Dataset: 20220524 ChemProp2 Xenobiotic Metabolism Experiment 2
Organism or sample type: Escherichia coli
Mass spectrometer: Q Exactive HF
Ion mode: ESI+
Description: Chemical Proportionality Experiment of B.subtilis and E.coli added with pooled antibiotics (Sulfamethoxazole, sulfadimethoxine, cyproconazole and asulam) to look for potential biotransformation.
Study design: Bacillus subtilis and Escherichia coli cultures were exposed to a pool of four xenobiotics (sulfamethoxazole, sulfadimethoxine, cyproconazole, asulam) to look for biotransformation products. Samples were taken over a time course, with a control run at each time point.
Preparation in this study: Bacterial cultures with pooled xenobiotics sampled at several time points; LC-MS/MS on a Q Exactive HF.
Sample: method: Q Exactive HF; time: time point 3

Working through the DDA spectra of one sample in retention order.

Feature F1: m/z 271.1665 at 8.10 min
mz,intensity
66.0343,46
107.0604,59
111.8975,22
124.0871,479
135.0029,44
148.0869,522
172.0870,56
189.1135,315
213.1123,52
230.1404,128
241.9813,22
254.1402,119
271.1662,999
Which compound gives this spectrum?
Ion formula probably C14H19N6+.
Peak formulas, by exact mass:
- m/z 271.1662 C14H19N6+ (precursor)
- m/z 254.1402 C14H16N5+ loss of NH3
- m/z 230.1404 C12H16N5+ loss of C2H3N
- m/z 189.1135 C10H13N4+ loss of C4H6N2
- m/z 172.0870 C10H10N3+ loss of C4H9N3
- m/z 148.0869 C8H10N3+
- m/z 124.0871 C6H10N3+
- m/z 107.0604 C6H7N2+
- m/z 66.0343 C4H4N+

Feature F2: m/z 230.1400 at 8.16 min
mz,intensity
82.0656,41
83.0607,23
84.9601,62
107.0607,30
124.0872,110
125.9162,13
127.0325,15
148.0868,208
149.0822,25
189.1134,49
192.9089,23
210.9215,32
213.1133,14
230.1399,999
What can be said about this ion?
Ion formula probably C12H16N5+.
Peak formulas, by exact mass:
- m/z 230.1399 C12H16N5+ (precursor)
- m/z 213.1133 C12H13N4+ loss of NH3
- m/z 189.1134 C10H13N4+ loss of C2H3N
- m/z 149.0822 C7H9N4+ loss of C5H7N
- m/z 148.0868 C8H10N3+ loss of C4H6N2
- m/z 124.0872 C6H10N3+
- m/z 107.0607 C6H7N2+
- m/z 83.0607 C4H7N2+
- m/z 82.0656 C5H8N+

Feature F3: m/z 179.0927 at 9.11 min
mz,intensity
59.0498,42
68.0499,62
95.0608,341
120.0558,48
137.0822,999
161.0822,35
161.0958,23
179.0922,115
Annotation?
Composition C8H11N4O+; not identified further.
Peak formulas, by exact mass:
- m/z 179.0922 C8H11N4O+ (precursor)
- m/z 137.0822 C6H9N4+ loss of C2H2O
- m/z 120.0558 C6H6N3+ loss of C2H5NO
- m/z 95.0608 C5H7N2+ loss of C3H4N2O
- m/z 68.0499 C4H6N+
- m/z 59.0498 C3H7O+

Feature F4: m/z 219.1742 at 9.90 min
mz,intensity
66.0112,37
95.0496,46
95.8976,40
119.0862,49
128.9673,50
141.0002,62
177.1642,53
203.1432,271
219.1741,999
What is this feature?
Composition C15H23O+; not identified further.
Peak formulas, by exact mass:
- m/z 219.1741 C15H23O+ (precursor)
- m/z 203.1432 C14H19O+ loss of CH4
- m/z 177.1642 C13H21+ loss of C2H2O
- m/z 119.0862 C9H11+
- m/z 95.0496 C6H7O+
Ranked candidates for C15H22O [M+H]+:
- 0.09 C=C(C)C1CCC2(C)CC(=O)C=C(C)C2C1
- 0.05 2-[1-methyl-2,4-bis(prop-1-en-2-yl)cyclohexyl]ethenone, C=C(C)C1CCC(C)(C=C=O)C(C(=C)C)C1
- 0.86 something else

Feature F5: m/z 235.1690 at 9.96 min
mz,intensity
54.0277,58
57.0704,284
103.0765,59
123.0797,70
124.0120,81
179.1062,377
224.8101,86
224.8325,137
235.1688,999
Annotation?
C15H23O2+; most likely C15H22O2 as [M+H]+. No structure assigned.
Peak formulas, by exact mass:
- m/z 235.1688 C15H23O2+ (precursor)
- m/z 179.1062 C11H15O2+ loss of C4H8
- m/z 123.0797 C8H11O+
- m/z 57.0704 C4H9+
Ranked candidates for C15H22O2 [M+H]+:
- 0.49 3,5-Ditert-butyl-4-hydroxybenzaldehyde, CC(C)(C)c1cc(C=O)cc(C(C)(C)C)c1O
- 0.14 3,5-Di-tert-butylsalicylaldehyde, CC(C)(C)c1cc(C=O)c(O)c(C(C)(C)C)c1
- 0.03 6-tert-butyl-2,2-dimethyl-3,4-dihydrochromen-7-ol, CC1(C)CCc2cc(C(C)(C)C)c(O)cc2O1
- 0.34 something else
